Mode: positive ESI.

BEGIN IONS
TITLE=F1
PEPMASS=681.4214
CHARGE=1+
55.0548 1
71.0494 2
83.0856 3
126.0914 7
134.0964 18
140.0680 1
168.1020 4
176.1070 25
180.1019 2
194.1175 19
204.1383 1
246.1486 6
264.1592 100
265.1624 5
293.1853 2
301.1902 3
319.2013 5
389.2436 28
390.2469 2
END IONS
No confident match or formula. Eluted at 4.6 min.

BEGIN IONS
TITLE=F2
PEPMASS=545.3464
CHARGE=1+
67.0546 5 C5H7+
69.0702 6 C5H9+
79.0545 3 C6H7+
81.0701 11 C6H9+
83.0856 6 C6H11+
85.0649 3 C5H9O+
93.0699 5 C7H9+
95.0855 11 C7H11+
99.0803 4 C6H11O+
105.0697 4 C8H9+
107.0855 7 C8H11+
109.0651 4 C7H9O+
109.1012 8 C8H13+
119.0855 5 C9H11+
121.1012 7
125.0959 5 C8H13O+
131.0856 3 C10H11+
133.1010 6 C10H13+
135.0805 10 C9H11O+
135.1168 5 C10H15+
145.1013 4 C11H13+
147.1168 4 C11H15+
149.0962 4 C10H13O+
159.1168 4 C12H15+
161.1321 4 C12H17+
179.0704 4 C10H11O3+
180.1019 4
191.1431 22 C13H19O+
205.1218 3 C13H17O2+
217.1224 6 C14H17O2+
235.1327 9 C14H19O3+
253.1427 6 C14H21O4+
261.1466 3
285.2428 3 C17H33O3+
527.3384 11 C32H47O6+ loss of H2O
545.3453 100 precursor
END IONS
Best ion formula, uncertain: C32H49O7+. Estimated probability 0.70. Eluted at 4.6 min.

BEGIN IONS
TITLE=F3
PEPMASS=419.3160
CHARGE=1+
81.0700 14
93.0699 9
95.0855 38 C7H11+
97.1012 9
107.0855 17 C8H11+
109.1012 17 C8H13+
113.0960 18
119.0855 12 C9H11+
121.1011 15
125.0961 10
133.1011 13 C10H13+
135.1168 11 C10H15+
145.1011 17 C11H13+
147.1168 19 C11H15+
149.1324 11 C11H17+
157.1013 12 C12H13+
159.1168 17 C12H15+
161.1325 11 C12H17+
173.1324 9 C13H17+
185.1325 11 C14H17+
187.1482 14 C14H19+
199.1479 10 C15H19+
213.1637 31 C16H21+
229.1587 15 C16H21O+
231.1742 22
239.1792 11
241.1950 12 C18H25+
253.1950 8
257.1898 21 C18H25O+
269.1898 10
271.2052 11 C19H27O+
347.2732 9
365.2839 52 C26H37O+ loss of 3 H2O
383.2944 100 C26H39O2+ loss of 2 H2O
384.2975 9
401.3048 23 C26H41O3+ loss of H2O
END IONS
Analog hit: 5beta-Bufol | CC(CCCC(C)(O)CO)C1CCC2C3C(O)CC4CC(O)CCC4(C)C3CC(O)C12C | [M+H-2H2O]+ | delta +1.9793 | +O -CH2. That gives C26H43O4+. The formula is firmer than the structure. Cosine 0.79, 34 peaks. Eluted at 4.6 min.

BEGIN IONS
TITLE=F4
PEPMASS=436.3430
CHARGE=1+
81.0700 14 C6H9+
93.0699 7 C7H9+
95.0855 25 C7H11+
97.1011 7 C7H13+
105.0698 6 C8H9+
107.0854 11 C8H11+
109.1012 13 C8H13+
113.0961 10 C7H13O+
119.0855 9 C9H11+
121.1011 12
125.0960 7 C8H13O+
133.1011 9 C10H13+
135.1167 9 C10H15+
145.1012 12 C11H13+
147.1168 12 C11H15+
149.0961 8
149.1325 9 C11H17+
157.1013 7 C12H13+
159.1168 11 C12H15+
161.1325 8 C12H17+
187.1480 9 C14H19+
199.1480 7 C15H19+
213.1637 17 C16H21+
229.1598 9
231.1742 14
239.1797 7 C18H23+
241.1947 8
257.1898 13
269.1898 7
271.2050 7
347.2730 6
365.2839 37 C26H37O+ loss of H9NO3
383.2945 100 C26H39O2+ loss of 2 H2O + NH3
384.2979 12
401.3051 45 C26H41O3+ loss of H2O + NH3
419.3157 26 C26H43O4+ loss of NH3
END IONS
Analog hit: 12-Ketolithocholic acid | CC(CCC(=O)O)C1CCC2C3CCC4CC(O)CCC4(C)C3CC(=O)C12C | [M+NH4]+ | delta +28.0313 | +C2H4. Formula C26H42O4, [M+NH4]+. Treat the relationship as a lead only. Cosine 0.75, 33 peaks. Eluted at 4.6 min.

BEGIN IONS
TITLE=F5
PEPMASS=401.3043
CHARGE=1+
81.0700 43 C6H9+
85.0649 21 C5H9O+
93.0699 23 C7H9+
95.0855 68 C7H11+
99.0804 17
105.0699 20 C8H9+
107.0855 34 C8H11+
109.1012 44 C8H13+
113.0961 32
119.0855 25 C9H11+
121.1011 35
125.0962 22
131.0854 17 C10H11+
133.1012 30 C10H13+
135.1167 24 C10H15+
145.1012 30 C11H13+
147.1169 31 C11H15+
149.1326 21 C11H17+
157.1013 23 C12H13+
159.1169 35 C12H15+
161.1326 29 C12H17+
171.1168 16 C13H15+
173.1324 19 C13H17+
185.1324 18 C14H17+
187.1479 23 C14H19+
199.1479 16 C15H19+
201.1636 15 C15H21+
213.1638 58 C16H21+
229.1588 21
231.1744 39
239.1794 16
241.1951 15 C18H25+
257.1897 26
365.2842 74 C26H37O+ loss of 2 H2O
383.2942 100 C26H39O2+ loss of H2O
401.3047 47 precursor
END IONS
Level 3: related to the [M+H-H2O]+ ion of Deoxycholic acid, CC(CCC(=O)O)C1CCC2C3CCC4CC(O)CCC4(C)C3CC(O)C12C, with +C2H2 (+26.0157 Da). Ion formula C26H41O3+. The scaffold is a hypothesis. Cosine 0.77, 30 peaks. May be an in-source fragment of F3. Eluted at 4.6 min.

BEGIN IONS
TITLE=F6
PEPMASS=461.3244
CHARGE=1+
55.0547 19 C4H7+
67.0546 34 C5H7+
69.0702 39 C5H9+
79.0544 26 C6H7+
81.0701 100 C6H9+
83.0857 19
85.0649 35
93.0700 44 C7H9+
95.0855 67 C7H11+
99.0805 43
105.0699 31 C8H9+
107.0856 38 C8H11+
109.1012 38 C8H13+
111.0805 20 C7H11O+
119.0855 33 C9H11+
121.1012 40
125.0961 30 C8H13O+
131.0855 27 C10H11+
133.1012 40 C10H13+
135.0804 21 C9H11O+
135.1167 33 C10H15+
145.1011 33 C11H13+
147.1168 29 C11H15+
149.0962 33 C10H13O+
157.1011 20 C12H13+
159.1168 31 C12H15+
161.1324 31 C12H17+
171.1168 21 C13H15+
175.1485 17 C13H19+
180.1019 28
183.1169 18
185.1324 25 C14H17+
221.1537 20
407.2972 20
425.3090 26
443.3188 30
END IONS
Level 3: related to the [M+H-H2O]+ ion of alisol A 24-acetate, CC(=O)OC(C(O)CC(C)C1=C2CC(O)C3C4(C)CCC(=O)C(C)(C)C4CCC3(C)C2(C)CC1)C(C)(C)O, with -C4H6 (-54.0470 Da). Ion formula C28H45O5+. The scaffold is a hypothesis. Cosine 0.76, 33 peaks. Eluted at 4.6 min.

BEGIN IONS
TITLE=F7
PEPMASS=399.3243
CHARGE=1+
67.0545 25 C5H7+
69.0702 29 C5H9+
81.0700 80 C6H9+
83.0857 22 C6H11+
85.0649 24 C5H9O+
93.0699 40 C7H9+
95.0855 80 C7H11+
105.0699 37 C8H9+
107.0855 54 C8H11+
109.1012 100 C8H13+
119.0855 33 C9H11+
121.1011 47
123.1169 20 C9H15+
125.0962 20 C8H13O+
131.0855 21 C10H11+
133.1011 41 C10H13+
135.1167 44 C10H15+
145.1010 42 C11H13+
147.1168 42 C11H15+
149.1324 27 C11H17+
157.1013 18 C12H13+
159.1170 42 C12H15+
161.1326 34 C12H17+
173.1324 26 C13H17+
175.1481 23 C13H19+
185.1324 18 C14H17+
187.1479 24 C14H19+
199.1481 22 C15H19+
201.1639 23 C15H21+
213.1640 21 C16H21+
253.1954 21 C19H25+
255.2108 27 C19H27+
271.2054 20 C19H27O+
363.3038 22 C27H39+ loss of 2 H2O
381.3161 70 C27H41O+ loss of H2O
399.3264 70 precursor
END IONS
Composition C27H43O2+; not identified further. Estimated probability 1.00. Eluted at 4.6 min.

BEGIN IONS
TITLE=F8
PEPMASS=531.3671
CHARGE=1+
67.0546 4 C5H7+
69.0703 5 C5H9+
79.0545 4 C6H7+
81.0700 12 C6H9+
83.0857 4 C6H11+
85.0649 4 C5H9O+
93.0700 6 C7H9+
95.0855 10 C7H11+
97.0648 3 C6H9O+
99.0805 6 C6H11O+
105.0700 4 C8H9+
107.0856 5 C8H11+
109.0650 3 C7H9O+
109.1013 5 C8H13+
119.0856 5 C9H11+
121.1012 5
123.0805 3 C8H11O+
123.1168 3 C9H15+
125.0961 3 C8H13O+
131.0856 4 C10H11+
133.1010 5 C10H13+
135.0804 4 C9H11O+
135.1168 5 C10H15+
145.1012 4 C11H13+
147.1166 4 C11H15+
149.0963 3 C10H13O+
159.1167 3 C12H15+
161.1327 4 C12H17+
180.1016 4
185.1326 3 C14H17+
201.1277 3 C14H17O+
219.1379 3 C14H19O2+
221.1530 4 C14H21O2+
495.3412 4
513.3629 6
531.3675 100 precursor
END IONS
Composition C32H51O6+; not identified further. Estimated probability 0.99. Eluted at 4.6 min.

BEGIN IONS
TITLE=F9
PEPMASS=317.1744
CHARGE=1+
67.0546 1
69.0702 4
81.0700 5 C6H9+
83.0857 2
93.0698 1
95.0855 3
97.1013 3
105.0699 3
107.0855 2
109.1012 5 C8H13+
119.0855 3
121.1011 1
123.1168 2
133.0648 15 C9H9O+
133.1012 2
134.0731 2
135.0805 2
139.1117 4 C9H15O+
147.0804 4
147.1169 2
149.0597 1
149.0966 1
151.0754 7 C9H11O2+
151.1116 1
161.0597 7 C10H9O2+
161.0963 2
162.0676 6
175.1117 5 C12H15O+
179.0703 94 C10H11O3+
180.0736 4
191.0700 3
193.0863 1
219.1017 24 C13H15O3+ loss of C6H10O
220.1054 1
299.1639 8 C19H23O3+ loss of H2O
317.1745 100 precursor
END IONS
Composition C19H25O4+; not identified further. Estimated probability 0.99. Eluted at 4.7 min.

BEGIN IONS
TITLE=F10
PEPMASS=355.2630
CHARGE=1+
67.0546 3
81.0700 7 C6H9+
83.0856 3
93.0699 4 C7H9+
95.0855 7 C7H11+
105.0698 4 C8H9+
107.0855 8 C8H11+
109.1011 8 C8H13+
119.0855 5 C9H11+
121.1011 6
131.0854 3
133.1011 6 C10H13+
135.1167 5 C10H15+
145.1011 63 C11H13+
147.1168 9 C11H15+
149.1325 26 C11H17+
159.1168 8 C12H15+
161.1324 6 C12H17+
163.1480 5 C12H19+
173.1324 4
185.1324 4
187.1480 3
199.1480 12 C15H19+
201.1636 7 C15H21+
209.1327 3
213.1637 9 C16H21+
215.1794 7 C16H23+
227.1436 4 C16H19O+
227.1790 6 C17H23+
245.1534 7 C16H21O2+
259.1690 4 C17H23O2+ loss of C7H12
309.2569 100 C23H33+ loss of CH2O2
310.2603 8
319.2417 4
337.2521 14 C24H33O+ loss of H2O
355.2632 70 precursor
END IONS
Composition C24H35O2+; not identified further. Likely class: Steroids and steroid derivatives. Estimated probability 1.00. Eluted at 4.7 min.

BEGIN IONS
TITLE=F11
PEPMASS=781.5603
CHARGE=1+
81.0700 3
95.0856 4
105.0698 2
107.0855 3
109.1012 3
119.0855 3
121.1011 3
133.1013 2
135.1167 3
145.1012 30 C11H13+
147.1168 6 C11H15+
149.1325 12 C11H17+
159.1169 4
161.1325 4 C12H17+
163.1483 3
187.1484 2
199.1479 6 C15H19+
201.1638 5 C15H21+
213.1637 5 C16H21+
215.1795 9 C16H23+
227.1440 2
227.1793 4
245.1534 5 C16H21O2+
255.1741 4 C18H23O+
259.1694 3
309.2570 100 C23H33+
310.2603 7
319.2416 8 C24H31+
327.2677 4
337.2523 26 C24H33O+
338.2550 2
355.2633 75 C24H35O2+
356.2662 5
373.2738 84 C24H37O3+
374.2773 7
391.2843 22 C24H39O4+
END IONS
Composition C48H77O8+; not identified further. Estimated probability 1.00. Eluted at 4.7 min.

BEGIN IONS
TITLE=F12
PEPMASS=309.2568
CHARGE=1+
67.0545 2
69.0702 1
79.0544 1
81.0701 4 C6H9+
83.0856 2
93.0699 3 C7H9+
95.0855 4 C7H11+
105.0699 3 C8H9+
107.0855 6 C8H11+
109.1012 3 C8H13+
119.0855 3 C9H11+
121.1012 4
131.0855 2
133.1012 2 C10H13+
135.1169 2
143.0857 1
145.1012 50 C11H13+
146.1044 2
147.1168 7 C11H15+
149.1325 18 C11H17+
157.1012 1
159.1169 5 C12H15+
161.1326 6 C12H17+
163.1481 2
171.1167 1
173.1325 2 C13H17+
175.1479 1
185.1323 2
187.1483 3 C14H19+
199.1481 9 C15H19+
201.1637 10 C15H21+
213.1638 7 C16H21+ loss of C7H12
215.1796 9 C16H23+ loss of C7H10
227.1796 7 C17H23+ loss of C6H10
253.1950 2
309.2570 100 precursor
END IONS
Composition C23H33+; not identified further. May be an in-source fragment. Estimated probability 0.91. Eluted at 4.7 min.

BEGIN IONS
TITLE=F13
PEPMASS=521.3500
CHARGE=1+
67.0546 15 C5H7+
69.0703 25 C5H9+
79.0545 11 C6H7+
81.0701 40 C6H9+
83.0857 11 C6H11+
85.0649 17 C5H9O+
89.0598 17
91.0543 12 C7H7+
93.0699 21 C7H9+
95.0855 31 C7H11+
97.0649 11 C6H9O+
99.0805 18 C6H11O+
105.0699 16 C8H9+
107.0855 18 C8H11+
109.1012 18 C8H13+
119.0856 20 C9H11+
121.1011 17
131.0856 16 C10H11+
133.0860 11
133.1011 20 C10H13+
135.1168 13 C10H15+
145.1013 17 C11H13+
147.1168 15 C11H15+
149.0963 14 C10H13O+
157.1010 11 C12H13+
159.1169 18 C12H15+
161.0963 10 C11H13O+
161.1326 11 C12H17+
171.1167 15 C13H15+
173.1327 10 C13H17+
185.1326 11 C14H17+
449.3056 10 C30H41O3+ loss of H8O4
467.3161 15 C30H43O4+ loss of 3 H2O
485.3289 14 C30H45O5+ loss of 2 H2O
503.3363 21 C30H47O6+ loss of H2O
521.3442 100 precursor
END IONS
Composition C30H49O7+; not identified further. Estimated probability 1.00. Eluted at 4.7 min.

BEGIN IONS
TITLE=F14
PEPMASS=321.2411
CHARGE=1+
55.0184 11 C3H3O+
55.0547 15 C4H7+
69.0702 22 C5H9+
79.0544 10 C6H7+
81.0700 26 C6H9+
83.0857 31 C6H11+
93.0699 32 C7H9+
95.0856 44 C7H11+
99.0441 9 C5H7O2+
105.0699 20 C8H9+
107.0855 100 C8H11+
109.1012 22 C8H13+
111.0804 21 C7H11O+
119.0855 37 C9H11+
121.1012 30
123.0804 14 C8H11O+
123.1168 17 C9H15+
133.1012 19 C10H13+
135.1168 46 C10H15+
145.1012 18 C11H13+
147.1168 15 C11H15+
149.1325 10 C11H17+
153.1273 13 C10H17O+
159.1169 11 C12H15+
161.1326 21 C12H17+
163.1118 50 C11H15O+
173.1325 12 C13H17+
175.1481 13 C13H19+
181.1222 10 C11H17O2+
189.1637 11 C14H21+
191.1430 11 C13H19O+
193.1588 8 C13H21O+
219.1382 13 C14H19O2+
285.2208 8 C20H29O+ loss of 2 H2O
303.2312 19 C20H31O2+ loss of H2O
321.2423 20 precursor
END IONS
Composition C20H33O3+; not identified further. Estimated probability 1.00. Eluted at 4.7 min.

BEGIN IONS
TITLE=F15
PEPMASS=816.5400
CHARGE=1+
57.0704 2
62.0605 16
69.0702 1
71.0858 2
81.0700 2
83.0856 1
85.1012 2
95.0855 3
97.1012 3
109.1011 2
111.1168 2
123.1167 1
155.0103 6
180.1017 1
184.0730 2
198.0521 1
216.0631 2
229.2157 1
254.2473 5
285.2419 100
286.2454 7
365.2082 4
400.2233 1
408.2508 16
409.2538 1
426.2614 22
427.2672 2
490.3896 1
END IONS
Unassigned. Eluted at 4.8 min.

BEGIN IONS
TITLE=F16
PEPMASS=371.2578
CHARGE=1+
81.0700 5 C6H9+
93.0699 4
95.0855 5 C7H11+
105.0698 9 C8H9+
107.0855 9 C8H11+
109.1012 5 C8H13+
119.0854 9 C9H11+
121.1011 4
133.1011 8 C10H13+
145.1012 37 C11H13+
147.1168 100 C11H15+
148.1201 5
157.1013 5 C12H13+
159.1169 9 C12H15+
161.1325 12 C12H17+
165.1274 12 C11H17O+
169.1009 3
171.1167 4
173.1324 4
175.1479 3
183.1166 3
185.1324 5 C14H17+
187.1481 3
197.1324 9 C15H17+
199.1480 15 C15H19+
201.1636 3
211.1481 11 C16H19+
213.1637 11 C16H21+
229.1586 4 C16H21O+
243.1378 5 C16H19O2+
307.2412 17 C23H31+ loss of CH2O2 + H2O
325.2523 86 C23H33O+ loss of CH2O2
326.2556 8
335.2365 12 C24H31O+ loss of 2 H2O
353.2476 17 C24H33O2+ loss of H2O
371.2581 27 precursor
END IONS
Composition C24H35O3+; not identified further. Estimated probability 1.00. Eluted at 4.8 min.

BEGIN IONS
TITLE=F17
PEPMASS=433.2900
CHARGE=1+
67.0546 21 C5H7+
69.0702 41 C5H9+
79.0544 22 C6H7+
81.0700 100 C6H9+
85.0649 36 C5H9O+
89.0597 39
93.0699 36 C7H9+
95.0855 56 C7H11+
99.0805 68 C6H11O+
105.0699 29 C8H9+
107.0856 42 C8H11+
109.1013 42 C8H13+
119.0855 48 C9H11+
121.1012 34
125.0961 20 C8H13O+
131.0855 26 C10H11+
133.0861 21
133.1012 44 C10H13+
135.0804 19 C9H11O+
135.1168 33 C10H15+
145.1013 40 C11H13+
147.1168 33 C11H15+
149.0963 38 C10H13O+
157.1013 20 C12H13+
159.1169 33 C12H15+
161.1325 27 C12H17+
171.1168 19 C13H15+
173.1325 22 C13H17+
183.1167 22 C14H15+
185.1323 19 C14H17+
199.1482 22 C15H19+
213.1639 21 C16H21+
285.1843 19 C17H26NaO2+
397.2723 26
397.3110 33
415.2769 27
END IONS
The ion is best explained as C24H42NaO5+. Eluted at 4.8 min.

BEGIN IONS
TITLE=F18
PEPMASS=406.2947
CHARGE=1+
95.0856 2
99.0442 1
105.0699 1
107.0856 2
109.1014 1
119.0855 2
133.1011 2
145.1012 10 C11H13+
147.1168 29 C11H15+
157.1016 1
159.1169 3
161.1325 4 C12H17+
165.1274 6 C11H17O+
173.1328 1
185.1324 1
197.1324 3
199.1480 4
211.1481 4
213.1639 4 C16H21+
225.1638 1
229.1588 3
231.1745 2
243.1376 3
245.1536 2
271.1697 1
307.2414 8 C23H31+ loss of CH9NO4
317.2265 2
325.2523 73 C23H33O+ loss of CH7NO3
326.2560 5
335.2365 9 C24H31O+ loss of H9NO3
353.2476 22 C24H33O2+ loss of 2 H2O + NH3
354.2513 1
371.2582 100 C24H35O3+ loss of H2O + NH3
372.2617 8
389.2687 15 C24H37O4+ loss of NH3
390.2711 1
END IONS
Composition C24H40NO4+; not identified further. Estimated probability 1.00. Eluted at 4.8 min.

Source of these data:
Organism: Homo sapiens
Instrument: Q Exactive
Clinical group: healthy
Material: feces
Method: C18 positive ESI, Q Exactive
Extract: ethanol-water (9:1)
Dataset: Amerindians UrbanizationGradient
